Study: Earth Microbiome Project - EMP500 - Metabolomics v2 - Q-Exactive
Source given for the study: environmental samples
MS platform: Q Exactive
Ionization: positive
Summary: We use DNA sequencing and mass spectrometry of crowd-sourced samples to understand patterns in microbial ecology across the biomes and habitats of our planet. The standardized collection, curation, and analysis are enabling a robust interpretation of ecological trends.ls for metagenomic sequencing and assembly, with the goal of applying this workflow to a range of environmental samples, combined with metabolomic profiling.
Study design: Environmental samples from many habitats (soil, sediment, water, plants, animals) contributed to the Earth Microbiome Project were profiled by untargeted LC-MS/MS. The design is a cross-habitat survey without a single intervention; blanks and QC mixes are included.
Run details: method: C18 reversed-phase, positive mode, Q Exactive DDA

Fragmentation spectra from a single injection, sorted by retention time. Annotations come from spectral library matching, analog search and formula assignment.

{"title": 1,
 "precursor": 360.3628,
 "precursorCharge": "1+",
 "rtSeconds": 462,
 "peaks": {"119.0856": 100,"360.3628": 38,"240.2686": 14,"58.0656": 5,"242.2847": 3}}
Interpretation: Composition C25H46N+; not identified further. Likely class: Benzene and substituted derivatives.
Peaks: 58.0656 C3H8N+ | 119.0856 C9H11+ | 240.2686 C16H34N+ | 360.3628 C25H46N+ precursor

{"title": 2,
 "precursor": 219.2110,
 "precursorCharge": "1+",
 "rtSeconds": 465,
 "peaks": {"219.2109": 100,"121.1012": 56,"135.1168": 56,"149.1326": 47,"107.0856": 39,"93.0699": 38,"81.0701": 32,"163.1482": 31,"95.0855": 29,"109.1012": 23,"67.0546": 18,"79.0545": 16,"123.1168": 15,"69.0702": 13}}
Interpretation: Composition C16H27+; not identified further.
Peaks: 67.0546 C5H7+ | 69.0702 C5H9+ | 79.0545 C6H7+ | 81.0701 C6H9+ | 93.0699 C7H9+ | 95.0855 C7H11+ | 107.0856 C8H11+ | 109.1012 C8H13+ | 121.1012 C9H13+ (loss of C7H14) | 123.1168 C9H15+ (loss of C7H12) | 135.1168 C10H15+ (loss of C6H12) | 149.1326 C11H17+ (loss of C5H10) | 163.1482 C12H19+ (loss of C4H8) | 219.2109 C16H27+ precursor

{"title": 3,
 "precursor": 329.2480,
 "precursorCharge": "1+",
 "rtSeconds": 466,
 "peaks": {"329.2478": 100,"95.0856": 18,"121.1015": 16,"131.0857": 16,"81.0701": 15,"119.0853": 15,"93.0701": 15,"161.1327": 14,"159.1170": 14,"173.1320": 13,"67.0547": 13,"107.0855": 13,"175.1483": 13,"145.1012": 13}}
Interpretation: Composition C22H33O2+; not identified further.
Peaks: 67.0547 C5H7+ | 81.0701 C6H9+ | 93.0701 C7H9+ | 95.0856 C7H11+ | 107.0855 C8H11+ | 119.0853 C9H11+ | 121.1015 C9H13+ | 131.0857 C10H11+ | 145.1012 C11H13+ | 159.1170 C12H15+ | 161.1327 C12H17+ | 173.1320 C13H17+ | 175.1483 C13H19+ | 329.2478 C22H33O2+ precursor

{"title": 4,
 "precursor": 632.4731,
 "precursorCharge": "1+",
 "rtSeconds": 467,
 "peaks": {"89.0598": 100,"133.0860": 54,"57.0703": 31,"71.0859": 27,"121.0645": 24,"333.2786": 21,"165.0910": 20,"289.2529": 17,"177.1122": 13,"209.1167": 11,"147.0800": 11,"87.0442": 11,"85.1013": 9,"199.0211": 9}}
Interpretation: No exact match. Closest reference: Nonoxynol-9, CCCCCCCCCc1ccc(OCCOCCOCCOCCOCCOCCOCCOCCOCCO)cc1 ([M+NH4]+ 634.4525), shifted by -1.9793 (+CH2 -O). That gives C34H62O9 ([M+NH4]+). The link is tentative.
Peaks: 57.0703 C4H9+ | 71.0859 C5H11+ | 85.1013 C6H13+ | 87.0442 C4H7O2+ | 121.0645 C8H9O+ | 147.0800 C10H11O+ | 165.0910 C10H13O2+ | 209.1167 C12H17O3+ | 289.2529 C20H33O+ | 333.2786 C22H37O2+

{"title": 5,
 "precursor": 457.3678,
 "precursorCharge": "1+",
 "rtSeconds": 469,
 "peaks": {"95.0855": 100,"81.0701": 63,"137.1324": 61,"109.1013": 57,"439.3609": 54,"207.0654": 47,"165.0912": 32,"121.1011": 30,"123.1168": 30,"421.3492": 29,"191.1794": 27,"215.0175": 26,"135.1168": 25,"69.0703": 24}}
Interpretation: Ion C30H49O3+, likely [M+H]+ of C30H48O3; structure open.
Peaks: 69.0703 C5H9+ | 81.0701 C6H9+ | 95.0855 C7H11+ | 109.1013 C8H13+ | 121.1011 C9H13+ | 123.1168 C9H15+ | 135.1168 C10H15+ | 137.1324 C10H17+ | 165.0912 C10H13O2+ | 191.1794 C14H23+
Ranked candidates for C30H48O3 [M+H]+: 0.28 Betulinic Acid, C=C(C)C1CCC2(C(=O)O)CCC3(C)C(CCC4C5(C)CCC(O)C(C)(C)C5CCC43C)C12 | 0.13 CC1CCC2(C)CCC3(C(=O)O)C(=CCC4C5(C)CCC(O)C(C)(C)C5CCC43C)C2C1C | 0.04 CC1OC(=O)C=CC2C3(C)CCC4(C)C5CC(C)(C)CCC5(C)CCC4(C)C3CCC12CO | 0.03 Oleanolic acid, CC1(C)CCC2(C(=O)O)CCC3(C)C(=CCC4C5(C)CCC(O)C(C)(C)C5CCC43C)C2C1 | 0.52 something else

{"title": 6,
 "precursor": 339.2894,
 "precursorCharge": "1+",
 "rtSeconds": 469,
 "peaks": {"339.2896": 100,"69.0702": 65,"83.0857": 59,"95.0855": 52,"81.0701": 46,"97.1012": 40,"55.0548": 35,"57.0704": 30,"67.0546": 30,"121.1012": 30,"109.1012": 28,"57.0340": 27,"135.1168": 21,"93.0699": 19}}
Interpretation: Composition C21H39O3+; not identified further. Likely class: Glycerolipids.
Peaks: 55.0548 C4H7+ | 57.0340 C3H5O+ | 57.0704 C4H9+ | 67.0546 C5H7+ | 69.0702 C5H9+ | 81.0701 C6H9+ | 83.0857 C6H11+ | 93.0699 C7H9+ | 95.0855 C7H11+ | 97.1012 C7H13+ | 109.1012 C8H13+ | 121.1012 C9H13+ | 135.1168 C10H15+ | 339.2896 C21H39O3+ precursor

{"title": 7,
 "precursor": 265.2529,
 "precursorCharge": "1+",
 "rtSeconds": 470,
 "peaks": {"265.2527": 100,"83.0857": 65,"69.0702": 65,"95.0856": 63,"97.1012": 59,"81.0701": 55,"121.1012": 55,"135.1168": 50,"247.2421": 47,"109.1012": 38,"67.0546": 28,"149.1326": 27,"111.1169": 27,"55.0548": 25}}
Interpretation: Composition C18H33O+; not identified further. Likely class: Fatty Acyls.
Peaks: 55.0548 C4H7+ | 67.0546 C5H7+ | 69.0702 C5H9+ | 81.0701 C6H9+ | 83.0857 C6H11+ | 95.0856 C7H11+ | 97.1012 C7H13+ | 109.1012 C8H13+ | 111.1169 C8H15+ | 121.1012 C9H13+ | 135.1168 C10H15+ | 149.1326 C11H17+ | 247.2421 C18H31+ (loss of H2O) | 265.2527 C18H33O+ precursor

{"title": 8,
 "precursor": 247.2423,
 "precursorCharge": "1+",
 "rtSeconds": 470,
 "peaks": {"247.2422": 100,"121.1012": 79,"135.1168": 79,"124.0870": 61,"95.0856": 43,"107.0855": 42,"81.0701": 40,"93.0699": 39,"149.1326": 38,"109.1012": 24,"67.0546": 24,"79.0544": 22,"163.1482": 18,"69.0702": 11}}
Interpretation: Composition C18H31+; not identified further.
Peaks: 67.0546 C5H7+ | 69.0702 C5H9+ | 79.0544 C6H7+ | 81.0701 C6H9+ | 93.0699 C7H9+ | 95.0856 C7H11+ | 107.0855 C8H11+ | 109.1012 C8H13+ | 121.1012 C9H13+ | 135.1168 C10H15+ | 149.1326 C11H17+ (loss of C7H14) | 163.1482 C12H19+ (loss of C6H12) | 247.2422 C18H31+ precursor

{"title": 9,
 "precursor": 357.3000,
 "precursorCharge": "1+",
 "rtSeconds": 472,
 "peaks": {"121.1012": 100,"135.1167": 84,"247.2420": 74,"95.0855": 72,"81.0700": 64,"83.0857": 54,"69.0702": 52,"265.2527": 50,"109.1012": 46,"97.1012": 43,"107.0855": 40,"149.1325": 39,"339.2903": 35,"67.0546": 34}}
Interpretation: [M+H]+ of MG 18:1, C21H40O4.
Peaks: 67.0546 C5H7+ | 69.0702 C5H9+ | 81.0700 C6H9+ | 83.0857 C6H11+ | 95.0855 C7H11+ | 97.1012 C7H13+ | 107.0855 C8H11+ | 109.1012 C8H13+ | 121.1012 C9H13+ | 135.1167 C10H15+ | 149.1325 C11H17+ | 247.2420 C18H31+ | 265.2527 C18H33O+ (loss of C3H8O3) | 339.2903 C21H39O3+ (loss of H2O)

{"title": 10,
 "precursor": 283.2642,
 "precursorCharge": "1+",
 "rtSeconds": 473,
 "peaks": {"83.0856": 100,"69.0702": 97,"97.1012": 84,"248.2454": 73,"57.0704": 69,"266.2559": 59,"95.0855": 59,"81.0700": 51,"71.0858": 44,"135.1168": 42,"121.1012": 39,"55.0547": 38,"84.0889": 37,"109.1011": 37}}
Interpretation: Composition C18H35O2+; not identified further.
Peaks: 55.0547 C4H7+ | 57.0704 C4H9+ | 69.0702 C5H9+ | 71.0858 C5H11+ | 81.0700 C6H9+ | 83.0856 C6H11+ | 95.0855 C7H11+ | 97.1012 C7H13+ | 109.1011 C8H13+ | 121.1012 C9H13+ | 135.1168 C10H15+

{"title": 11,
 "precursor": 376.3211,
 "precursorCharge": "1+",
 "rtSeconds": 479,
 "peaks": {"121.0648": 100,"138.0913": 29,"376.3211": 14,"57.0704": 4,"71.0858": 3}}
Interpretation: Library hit: CCCCCCCCCCCCCCCC(=O)NCCc1ccc(O)cc1; C24H41NO2; [M+H]+. Could also be N-(3-Methoxybenzyl)palmitamide.
Peaks: 57.0704 C4H9+ | 71.0858 C5H11+ | 121.0648 C8H9O+ | 138.0913 C8H12NO+ | 376.3211 C24H42NO2+ precursor

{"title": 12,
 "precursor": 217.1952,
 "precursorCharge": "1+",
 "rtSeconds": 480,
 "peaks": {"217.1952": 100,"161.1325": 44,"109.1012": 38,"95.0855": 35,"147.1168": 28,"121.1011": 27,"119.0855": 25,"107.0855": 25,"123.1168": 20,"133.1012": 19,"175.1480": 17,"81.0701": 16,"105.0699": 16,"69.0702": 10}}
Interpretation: Composition C16H25+; not identified further.
Peaks: 69.0702 C5H9+ | 81.0701 C6H9+ | 95.0855 C7H11+ | 105.0699 C8H9+ | 107.0855 C8H11+ | 109.1012 C8H13+ | 119.0855 C9H11+ (loss of C7H14) | 121.1011 C9H13+ (loss of C7H12) | 123.1168 C9H15+ (loss of C7H10) | 133.1012 C10H13+ (loss of C6H12) | 147.1168 C11H15+ (loss of C5H10) | 161.1325 C12H17+ (loss of C4H8) | 175.1480 C13H19+ (loss of C3H6) | 217.1952 C16H25+ precursor

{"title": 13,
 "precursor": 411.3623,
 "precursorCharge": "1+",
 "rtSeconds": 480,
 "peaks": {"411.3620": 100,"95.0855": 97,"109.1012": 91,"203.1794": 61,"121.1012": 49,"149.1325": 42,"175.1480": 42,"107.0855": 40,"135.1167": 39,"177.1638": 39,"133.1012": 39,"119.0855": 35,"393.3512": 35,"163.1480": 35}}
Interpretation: Level 3: related to the [M+H-H2O]+ ion of Beta-Boswellic acid, CC1CCC2(C)CCC3(C)C(=CCC4C5(C)CCC(O)C(C)(C(=O)O)C5CCC43C)C2C1C, with -CO (-27.9949 Da). That gives C29H47O+. The scaffold is a hypothesis.
Peaks: 95.0855 C7H11+ | 107.0855 C8H11+ | 109.1012 C8H13+ | 119.0855 C9H11+ | 121.1012 C9H13+ | 133.1012 C10H13+ | 135.1167 C10H15+ | 149.1325 C11H17+ | 163.1480 C12H19+ | 175.1480 C13H19+ | 177.1638 C13H21+ | 203.1794 C15H23+ | 411.3620 C29H47O+ precursor

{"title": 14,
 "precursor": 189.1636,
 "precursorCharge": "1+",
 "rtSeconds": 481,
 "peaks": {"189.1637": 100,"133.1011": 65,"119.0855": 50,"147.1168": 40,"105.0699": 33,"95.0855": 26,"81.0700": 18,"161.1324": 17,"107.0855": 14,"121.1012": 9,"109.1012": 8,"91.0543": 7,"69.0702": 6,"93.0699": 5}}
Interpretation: Composition C14H21+; not identified further.
Peaks: 69.0702 C5H9+ | 81.0700 C6H9+ | 91.0543 C7H7+ (loss of C7H14) | 93.0699 C7H9+ (loss of C7H12) | 95.0855 C7H11+ (loss of C7H10) | 105.0699 C8H9+ (loss of C6H12) | 107.0855 C8H11+ (loss of C6H10) | 109.1012 C8H13+ (loss of C6H8) | 119.0855 C9H11+ (loss of C5H10) | 121.1012 C9H13+ (loss of C5H8) | 133.1011 C10H13+ (loss of C4H8) | 147.1168 C11H15+ (loss of C3H6) | 161.1324 C12H17+ (loss of C2H4) | 189.1637 C14H21+ precursor

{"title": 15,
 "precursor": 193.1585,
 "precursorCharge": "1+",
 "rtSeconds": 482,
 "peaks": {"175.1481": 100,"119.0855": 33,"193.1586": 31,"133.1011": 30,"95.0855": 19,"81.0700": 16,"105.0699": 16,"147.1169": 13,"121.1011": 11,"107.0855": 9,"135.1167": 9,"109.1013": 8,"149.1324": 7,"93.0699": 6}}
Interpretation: Composition C13H21O+; not identified further.
Peaks: 81.0700 C6H9+ | 93.0699 C7H9+ | 95.0855 C7H11+ (loss of C6H10O) | 105.0699 C8H9+ (loss of C5H12O) | 107.0855 C8H11+ (loss of C5H10O) | 109.1013 C8H13+ (loss of C5H8O) | 119.0855 C9H11+ (loss of C4H10O) | 121.1011 C9H13+ (loss of C4H8O) | 133.1011 C10H13+ (loss of C3H8O) | 135.1167 C10H15+ (loss of C3H6O) | 147.1169 C11H15+ (loss of C2H6O) | 149.1324 C11H17+ (loss of C2H4O) | 175.1481 C13H19+ (loss of H2O) | 193.1586 C13H21O+ precursor

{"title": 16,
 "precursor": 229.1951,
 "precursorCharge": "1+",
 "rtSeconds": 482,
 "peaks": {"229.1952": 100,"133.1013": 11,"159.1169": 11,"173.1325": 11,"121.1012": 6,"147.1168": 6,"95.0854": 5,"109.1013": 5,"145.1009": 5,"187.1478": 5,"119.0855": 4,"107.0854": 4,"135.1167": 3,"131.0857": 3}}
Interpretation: Composition C17H25+; not identified further.
Peaks: 95.0854 C7H11+ | 107.0854 C8H11+ | 109.1013 C8H13+ | 119.0855 C9H11+ | 121.1012 C9H13+ | 131.0857 C10H11+ (loss of C7H14) | 133.1013 C10H13+ (loss of C7H12) | 135.1167 C10H15+ (loss of C7H10) | 145.1009 C11H13+ (loss of C6H12) | 147.1168 C11H15+ (loss of C6H10) | 159.1169 C12H15+ (loss of C5H10) | 173.1325 C13H17+ (loss of C4H8) | 187.1478 C14H19+ (loss of C3H6) | 229.1952 C17H25+ precursor

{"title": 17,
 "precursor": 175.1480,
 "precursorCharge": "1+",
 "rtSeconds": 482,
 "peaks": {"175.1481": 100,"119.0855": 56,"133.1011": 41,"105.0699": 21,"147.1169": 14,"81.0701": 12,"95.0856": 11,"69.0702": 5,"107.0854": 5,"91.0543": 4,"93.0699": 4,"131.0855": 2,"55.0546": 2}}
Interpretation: Composition C13H19+; not identified further.
Peaks: 69.0702 C5H9+ | 81.0701 C6H9+ (loss of C7H10) | 91.0543 C7H7+ (loss of C6H12) | 93.0699 C7H9+ (loss of C6H10) | 95.0856 C7H11+ (loss of C6H8) | 105.0699 C8H9+ (loss of C5H10) | 107.0854 C8H11+ (loss of C5H8) | 119.0855 C9H11+ (loss of C4H8) | 133.1011 C10H13+ (loss of C3H6) | 147.1169 C11H15+ (loss of C2H4) | 175.1481 C13H19+ precursor

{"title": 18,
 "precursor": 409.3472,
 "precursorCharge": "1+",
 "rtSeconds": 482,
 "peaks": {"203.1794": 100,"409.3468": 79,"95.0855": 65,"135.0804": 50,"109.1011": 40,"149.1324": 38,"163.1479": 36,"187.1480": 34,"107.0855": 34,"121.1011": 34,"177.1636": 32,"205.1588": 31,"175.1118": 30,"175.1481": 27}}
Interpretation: Composition C29H45O+; not identified further. Likely class: Prenol lipids.
Peaks: 95.0855 C7H11+ | 107.0855 C8H11+ | 109.1011 C8H13+ | 121.1011 C9H13+ | 135.0804 C9H11O+ | 149.1324 C11H17+ | 163.1479 C12H19+ | 175.1118 C12H15O+ | 175.1481 C13H19+ | 177.1636 C13H21+ | 187.1480 C14H19+ | 203.1794 C15H23+ | 205.1588 C14H21O+ | 409.3468 C29H45O+ precursor
Ranked candidates for C29H44O [M+H]+: 0.10 24-Norursa-3,12-dien-11-one, CC1=CCCC2(C)C1CCC1(C)C2C(=O)C=C2C3C(C)C(C)CCC3(C)CCC21C | 0.03 CC1(C)CCC2=C(C1)C1=CCC3C4(C)CCC(=O)C(C)(C)C4CCC3(C)C1(C)CC2 (in silico) | 0.87 something else

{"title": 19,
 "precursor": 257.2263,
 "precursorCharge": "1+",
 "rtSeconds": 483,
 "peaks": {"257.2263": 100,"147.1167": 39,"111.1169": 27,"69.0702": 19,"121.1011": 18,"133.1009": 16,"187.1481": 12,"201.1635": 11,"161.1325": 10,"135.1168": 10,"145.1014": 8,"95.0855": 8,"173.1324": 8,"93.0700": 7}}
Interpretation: Composition C19H29+; not identified further.
Peaks: 69.0702 C5H9+ | 93.0700 C7H9+ | 95.0855 C7H11+ | 111.1169 C8H15+ | 121.1011 C9H13+ | 133.1009 C10H13+ | 135.1168 C10H15+ | 145.1014 C11H13+ | 147.1167 C11H15+ | 161.1325 C12H17+ (loss of C7H12) | 173.1324 C13H17+ (loss of C6H12) | 187.1481 C14H19+ (loss of C5H10) | 201.1635 C15H21+ (loss of C4H8) | 257.2263 C19H29+ precursor

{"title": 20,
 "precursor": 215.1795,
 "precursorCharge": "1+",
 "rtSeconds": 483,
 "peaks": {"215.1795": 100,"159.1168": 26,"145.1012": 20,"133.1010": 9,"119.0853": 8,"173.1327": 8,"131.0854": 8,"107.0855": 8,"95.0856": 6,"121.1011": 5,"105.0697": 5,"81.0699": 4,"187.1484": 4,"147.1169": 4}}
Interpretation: Composition C16H23+; not identified further.
Peaks: 81.0699 C6H9+ | 95.0856 C7H11+ | 105.0697 C8H9+ | 107.0855 C8H11+ | 119.0853 C9H11+ (loss of C7H12) | 121.1011 C9H13+ (loss of C7H10) | 131.0854 C10H11+ (loss of C6H12) | 133.1010 C10H13+ (loss of C6H10) | 145.1012 C11H13+ (loss of C5H10) | 147.1169 C11H15+ (loss of C5H8) | 159.1168 C12H15+ (loss of C4H8) | 173.1327 C13H17+ (loss of C3H6) | 187.1484 C14H19+ (loss of C2H4) | 215.1795 C16H23+ precursor

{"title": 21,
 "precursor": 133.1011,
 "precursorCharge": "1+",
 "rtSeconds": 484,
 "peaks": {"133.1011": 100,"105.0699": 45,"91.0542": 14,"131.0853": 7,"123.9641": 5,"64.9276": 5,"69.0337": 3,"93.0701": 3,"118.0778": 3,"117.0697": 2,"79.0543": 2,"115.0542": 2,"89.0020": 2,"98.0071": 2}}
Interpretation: Composition C10H13+; not identified further.
Peaks: 79.0543 C6H7+ (loss of C4H6) | 91.0542 C7H7+ (loss of C3H6) | 93.0701 C7H9+ (loss of C3H4) | 105.0699 C8H9+ (loss of C2H4) | 117.0697 C9H9+ (loss of CH4) | 133.1011 C10H13+ precursor

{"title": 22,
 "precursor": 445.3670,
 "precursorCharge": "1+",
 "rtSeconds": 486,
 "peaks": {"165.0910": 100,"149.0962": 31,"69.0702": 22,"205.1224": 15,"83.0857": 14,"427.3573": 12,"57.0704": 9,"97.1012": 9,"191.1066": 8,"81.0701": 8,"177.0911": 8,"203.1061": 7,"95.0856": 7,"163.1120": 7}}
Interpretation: Composition C29H49O3+; not identified further. Likely class: Prenol lipids.
Peaks: 57.0704 C4H9+ | 69.0702 C5H9+ | 81.0701 C6H9+ | 83.0857 C6H11+ | 95.0856 C7H11+ | 97.1012 C7H13+ | 149.0962 C10H13O+ | 163.1120 C11H15O+ | 165.0910 C10H13O2+ | 177.0911 C11H13O2+ | 191.1066 C12H15O2+ | 203.1061 C13H15O2+ | 205.1224 C13H17O2+ | 427.3573 C29H47O2+ (loss of H2O)

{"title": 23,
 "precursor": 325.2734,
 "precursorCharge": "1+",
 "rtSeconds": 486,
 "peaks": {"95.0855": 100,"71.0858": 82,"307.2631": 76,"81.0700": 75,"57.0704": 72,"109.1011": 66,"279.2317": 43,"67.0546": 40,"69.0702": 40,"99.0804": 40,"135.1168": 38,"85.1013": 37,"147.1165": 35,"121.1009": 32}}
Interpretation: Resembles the [M+H-H2O]+ spectrum of 8-hydroxy-8-(3-octyloxiran-2-yl)octanoic acid (CCCCCCCCC1OC1C(O)CCCCCCC(=O)O, m/z 297.2424); the precursor differs by +C2H4. That gives C20H37O3+. Suggests C2H4 more (chain two carbons longer, or two methyls). The scaffold is a hypothesis.
Peaks: 57.0704 C4H9+ | 67.0546 C5H7+ | 69.0702 C5H9+ | 71.0858 C5H11+ | 81.0700 C6H9+ | 85.1013 C6H13+ | 95.0855 C7H11+ | 109.1011 C8H13+ | 121.1009 C9H13+ | 135.1168 C10H15+ | 147.1165 C11H15+ | 279.2317 C18H31O2+ (loss of C2H6O) | 307.2631 C20H35O2+ (loss of H2O)

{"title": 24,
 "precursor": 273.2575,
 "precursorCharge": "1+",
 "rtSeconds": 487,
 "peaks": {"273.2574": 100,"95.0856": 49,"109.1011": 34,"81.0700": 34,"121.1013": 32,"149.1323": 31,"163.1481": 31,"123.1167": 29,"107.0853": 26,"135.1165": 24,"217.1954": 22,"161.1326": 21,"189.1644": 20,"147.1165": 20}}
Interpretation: Composition C20H33+; not identified further.
Peaks: 81.0700 C6H9+ | 95.0856 C7H11+ | 107.0853 C8H11+ | 109.1011 C8H13+ | 121.1013 C9H13+ | 123.1167 C9H15+ | 135.1165 C10H15+ | 147.1165 C11H15+ | 149.1323 C11H17+ | 161.1326 C12H17+ | 163.1481 C12H19+ | 189.1644 C14H21+ (loss of C6H12) | 217.1954 C16H25+ (loss of C4H8) | 273.2574 C20H33+ precursor

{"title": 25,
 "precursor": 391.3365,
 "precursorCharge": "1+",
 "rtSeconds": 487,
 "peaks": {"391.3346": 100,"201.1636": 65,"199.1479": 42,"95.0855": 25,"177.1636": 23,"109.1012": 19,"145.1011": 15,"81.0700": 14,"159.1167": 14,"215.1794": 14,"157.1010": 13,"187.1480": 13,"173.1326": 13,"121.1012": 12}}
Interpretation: Composition C29H43+; not identified further. Another ion of the same compound would help confirm this.
Peaks: 81.0700 C6H9+ | 95.0855 C7H11+ | 109.1012 C8H13+ | 121.1012 C9H13+ | 145.1011 C11H13+ | 157.1010 C12H13+ | 159.1167 C12H15+ | 173.1326 C13H17+ | 177.1636 C13H21+ | 187.1480 C14H19+ | 199.1479 C15H19+ | 201.1636 C15H21+ | 215.1794 C16H23+ | 391.3346 C29H43+ precursor

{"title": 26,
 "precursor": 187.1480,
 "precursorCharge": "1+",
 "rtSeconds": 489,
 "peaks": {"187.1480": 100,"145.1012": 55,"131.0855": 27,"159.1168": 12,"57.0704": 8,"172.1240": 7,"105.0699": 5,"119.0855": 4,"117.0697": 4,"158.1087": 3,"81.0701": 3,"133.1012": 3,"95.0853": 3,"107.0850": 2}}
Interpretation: Composition C14H19+; not identified further.
Peaks: 57.0704 C4H9+ | 81.0701 C6H9+ | 95.0853 C7H11+ (loss of C7H8) | 105.0699 C8H9+ (loss of C6H10) | 107.0850 C8H11+ (loss of C6H8) | 117.0697 C9H9+ (loss of C5H10) | 119.0855 C9H11+ (loss of C5H8) | 131.0855 C10H11+ (loss of C4H8) | 133.1012 C10H13+ (loss of C4H6) | 145.1012 C11H13+ (loss of C3H6) | 159.1168 C12H15+ (loss of C2H4) | 172.1240 C13H16+• | 187.1480 C14H19+ precursor

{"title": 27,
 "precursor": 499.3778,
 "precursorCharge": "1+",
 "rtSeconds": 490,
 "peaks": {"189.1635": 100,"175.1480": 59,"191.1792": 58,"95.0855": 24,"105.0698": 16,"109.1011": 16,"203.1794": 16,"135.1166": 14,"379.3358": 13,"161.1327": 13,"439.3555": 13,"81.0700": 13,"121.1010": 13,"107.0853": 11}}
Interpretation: Composition C32H51O4+; not identified further. Likely class: Prenol lipids.
Peaks: 81.0700 C6H9+ | 95.0855 C7H11+ | 105.0698 C8H9+ | 107.0853 C8H11+ | 109.1011 C8H13+ | 121.1010 C9H13+ | 135.1166 C10H15+ | 161.1327 C12H17+ | 175.1480 C13H19+ | 189.1635 C14H21+ | 191.1792 C14H23+ | 203.1794 C15H23+ | 379.3358 C28H43+ | 439.3555 C30H47O2+ (loss of C2H4O2)

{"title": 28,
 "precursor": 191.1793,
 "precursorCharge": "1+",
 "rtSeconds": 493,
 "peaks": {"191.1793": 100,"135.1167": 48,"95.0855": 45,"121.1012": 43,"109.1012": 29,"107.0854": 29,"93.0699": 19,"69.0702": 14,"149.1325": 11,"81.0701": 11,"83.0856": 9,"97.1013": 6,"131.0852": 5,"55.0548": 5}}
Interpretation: Composition C14H23+; not identified further.
Peaks: 55.0548 C4H7+ | 69.0702 C5H9+ | 81.0701 C6H9+ | 83.0856 C6H11+ | 93.0699 C7H9+ (loss of C7H14) | 95.0855 C7H11+ (loss of C7H12) | 97.1013 C7H13+ (loss of C7H10) | 107.0854 C8H11+ (loss of C6H12) | 109.1012 C8H13+ (loss of C6H10) | 121.1012 C9H13+ (loss of C5H10) | 135.1167 C10H15+ (loss of C4H8) | 149.1325 C11H17+ (loss of C3H6) | 191.1793 C14H23+ precursor

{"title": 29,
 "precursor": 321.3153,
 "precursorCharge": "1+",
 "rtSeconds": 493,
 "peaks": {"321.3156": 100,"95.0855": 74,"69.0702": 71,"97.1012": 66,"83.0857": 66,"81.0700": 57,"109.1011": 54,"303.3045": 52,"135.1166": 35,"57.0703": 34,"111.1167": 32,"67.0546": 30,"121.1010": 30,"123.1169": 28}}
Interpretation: Composition C22H41O+; not identified further. Likely class: Fatty Acyls.
Peaks: 57.0703 C4H9+ | 67.0546 C5H7+ | 69.0702 C5H9+ | 81.0700 C6H9+ | 83.0857 C6H11+ | 95.0855 C7H11+ | 97.1012 C7H13+ | 109.1011 C8H13+ | 111.1167 C8H15+ | 121.1010 C9H13+ | 123.1169 C9H15+ | 135.1166 C10H15+ | 303.3045 C22H39+ (loss of H2O) | 321.3156 C22H41O+ precursor

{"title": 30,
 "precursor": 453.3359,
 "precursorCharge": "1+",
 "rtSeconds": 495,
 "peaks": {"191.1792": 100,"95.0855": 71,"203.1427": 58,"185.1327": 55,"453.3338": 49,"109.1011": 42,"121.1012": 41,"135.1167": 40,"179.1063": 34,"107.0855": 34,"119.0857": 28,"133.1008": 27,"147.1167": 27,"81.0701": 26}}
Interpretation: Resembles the [M+H-H2O]+ spectrum of Ursolic acid (CC1CCC2(C(=O)O)CCC3(C)C(=CCC4C5(C)CCC(O)C(C)(C)C5CCC43C)C2C1C, m/z 439.3571); the precursor differs by +O -H2. Ion formula C30H45O3+. The scaffold is a hypothesis.
Peaks: 81.0701 C6H9+ | 95.0855 C7H11+ | 107.0855 C8H11+ | 109.1011 C8H13+ | 119.0857 C9H11+ | 121.1012 C9H13+ | 133.1008 C10H13+ | 135.1167 C10H15+ | 147.1167 C11H15+ | 191.1792 C14H23+ | 203.1427 C14H19O+ | 453.3338 C30H45O3+ precursor

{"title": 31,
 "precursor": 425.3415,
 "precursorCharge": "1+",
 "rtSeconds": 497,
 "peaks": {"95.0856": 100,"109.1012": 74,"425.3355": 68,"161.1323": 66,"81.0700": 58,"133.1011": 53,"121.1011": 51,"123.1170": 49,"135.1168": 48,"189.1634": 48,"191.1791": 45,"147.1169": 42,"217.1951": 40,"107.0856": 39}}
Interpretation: Level 3: related to the [M+H-H2O]+ ion of Ursolic acid, CC1CCC2(C(=O)O)CCC3(C)C(=CCC4C5(C)CCC(O)C(C)(C)C5CCC43C)C2C1C, with -CH2 (-14.0157 Da). Ion formula C29H45O2+. The link is tentative.
Peaks: 81.0700 C6H9+ | 95.0856 C7H11+ | 107.0856 C8H11+ | 109.1012 C8H13+ | 121.1011 C9H13+ | 123.1170 C9H15+ | 133.1011 C10H13+ | 135.1168 C10H15+ | 147.1169 C11H15+ | 161.1323 C12H17+ | 189.1634 C14H21+ | 191.1791 C14H23+ | 217.1951 C16H25+

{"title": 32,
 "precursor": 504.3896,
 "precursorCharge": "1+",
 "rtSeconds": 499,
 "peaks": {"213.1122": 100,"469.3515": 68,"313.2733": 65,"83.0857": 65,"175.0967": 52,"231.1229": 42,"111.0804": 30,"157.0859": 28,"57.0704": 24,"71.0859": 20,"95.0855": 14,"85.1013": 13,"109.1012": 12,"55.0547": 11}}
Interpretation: Ion C27H54NO7+, likely [M+NH4]+ of C27H50O7; structure open. Likely class: Glycerolipids.
Peaks: 55.0547 C4H7+ | 57.0704 C4H9+ | 71.0859 C5H11+ | 83.0857 C6H11+ | 85.1013 C6H13+ | 95.0855 C7H11+ | 109.1012 C8H13+ | 111.0804 C7H11O+ | 157.0859 C8H13O3+ | 175.0967 C8H15O4+ | 213.1122 C11H17O4+ | 231.1229 C11H19O5+ | 313.2733 C19H37O3+ | 469.3515 C27H49O6+ (loss of H2O + NH3)

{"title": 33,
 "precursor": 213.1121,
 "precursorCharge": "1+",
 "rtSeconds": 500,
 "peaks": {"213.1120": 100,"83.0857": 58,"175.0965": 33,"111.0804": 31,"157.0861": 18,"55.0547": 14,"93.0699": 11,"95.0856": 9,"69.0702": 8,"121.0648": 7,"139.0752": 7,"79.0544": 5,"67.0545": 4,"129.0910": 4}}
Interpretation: Composition C11H17O4+; not identified further.
Peaks: 55.0547 C4H7+ | 67.0545 C5H7+ | 69.0702 C5H9+ | 79.0544 C6H7+ | 83.0857 C6H11+ | 93.0699 C7H9+ | 95.0856 C7H11+ | 111.0804 C7H11O+ | 121.0648 C8H9O+ (loss of C3H8O3) | 129.0910 C7H13O2+ (loss of C4H4O2) | 139.0752 C8H11O2+ (loss of C3H6O2) | 157.0861 C8H13O3+ (loss of C3H4O) | 175.0965 C8H15O4+ (loss of C3H2) | 213.1120 C11H17O4+ precursor
Ranked candidates: 0.26 8-oxo-8-prop-2-ynoxyoctanoic acid, C#CCOC(=O)CCCCCCC(=O)O as [M+H]+ | 0.12 8-(oxiran-2-ylmethoxy)-8-oxooctanoic acid, O=C(O)CCCCCCC(=O)OCC1CO1 as [M+H-H2O]+ | 0.62 something else
